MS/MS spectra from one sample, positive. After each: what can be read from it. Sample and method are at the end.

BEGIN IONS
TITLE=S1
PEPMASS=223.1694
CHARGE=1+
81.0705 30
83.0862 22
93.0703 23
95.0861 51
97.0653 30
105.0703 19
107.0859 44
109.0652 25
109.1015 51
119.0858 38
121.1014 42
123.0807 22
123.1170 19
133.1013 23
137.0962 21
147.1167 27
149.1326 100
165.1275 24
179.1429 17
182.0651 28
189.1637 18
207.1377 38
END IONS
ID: C14H23O2+; most likely C14H22O2 as [M+H]+. No structure assigned. tR 10.1 min.
Peak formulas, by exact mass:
- 207.1377 C13H19O2+ (CH4 lost)
- 179.1429 C12H19O+ (C2H4O lost)
- 165.1275 C11H17O+ (C3H6O lost)
- 149.1326 C11H17+ (C3H6O2 lost)
- 147.1167 C11H15+ (C3H8O2 lost)
- 137.0962 C9H13O+ (C5H10O lost)
- 133.1013 C10H13+ (C4H10O2 lost)
- 123.1170 C9H15+
- 123.0807 C8H11O+
- 121.1014 C9H13+
- 119.0858 C9H11+
- 109.1015 C8H13+
- 109.0652 C7H9O+
- 107.0859 C8H11+
- 105.0703 C8H9+
- 97.0653 C6H9O+
- 95.0861 C7H11+
- 93.0703 C7H9+
- 83.0862 C6H11+
- 81.0705 C6H9+

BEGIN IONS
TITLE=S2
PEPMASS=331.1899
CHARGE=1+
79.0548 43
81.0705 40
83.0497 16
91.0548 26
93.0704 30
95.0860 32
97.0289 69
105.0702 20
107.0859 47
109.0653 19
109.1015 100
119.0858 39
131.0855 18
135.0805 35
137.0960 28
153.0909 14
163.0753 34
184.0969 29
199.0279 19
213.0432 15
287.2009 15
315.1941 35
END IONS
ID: Ion formula C20H27O4+; adduct and structure open. tR 10.4 min.
Peak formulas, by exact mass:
- 287.2009 C19H27O2+ (CO2 lost)
- 163.0753 C10H11O2+
- 153.0909 C9H13O2+
- 137.0960 C9H13O+
- 135.0805 C9H11O+
- 131.0855 C10H11+
- 119.0858 C9H11+
- 109.1015 C8H13+
- 109.0653 C7H9O+
- 107.0859 C8H11+
- 105.0702 C8H9+
- 97.0289 C5H5O2+
- 95.0860 C7H11+
- 93.0704 C7H9+
- 91.0548 C7H7+
- 83.0497 C5H7O+
- 81.0705 C6H9+
- 79.0548 C6H7+

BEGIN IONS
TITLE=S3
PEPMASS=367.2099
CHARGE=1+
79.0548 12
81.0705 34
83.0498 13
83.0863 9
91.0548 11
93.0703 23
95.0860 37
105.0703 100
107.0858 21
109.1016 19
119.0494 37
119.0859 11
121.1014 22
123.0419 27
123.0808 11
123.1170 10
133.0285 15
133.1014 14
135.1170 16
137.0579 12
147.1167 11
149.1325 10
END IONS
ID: Level 4: C20H30O6 | [M+H]+. tR 10.4 min.
Peak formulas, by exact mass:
- 149.1325 C11H17+
- 147.1167 C11H15+
- 135.1170 C10H15+
- 133.1014 C10H13+
- 133.0285 C8H5O2+
- 123.1170 C9H15+
- 123.0808 C8H11O+
- 121.1014 C9H13+
- 119.0859 C9H11+
- 119.0494 C8H7O+
- 109.1016 C8H13+
- 107.0858 C8H11+
- 105.0703 C8H9+
- 95.0860 C7H11+
- 93.0703 C7H9+
- 91.0548 C7H7+
- 83.0863 C6H11+
- 83.0498 C5H7O+
- 81.0705 C6H9+
- 79.0548 C6H7+

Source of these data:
Species named by the depositors: Streptomyces
Acquired on: Q Exactive
Extract: methanol
Study: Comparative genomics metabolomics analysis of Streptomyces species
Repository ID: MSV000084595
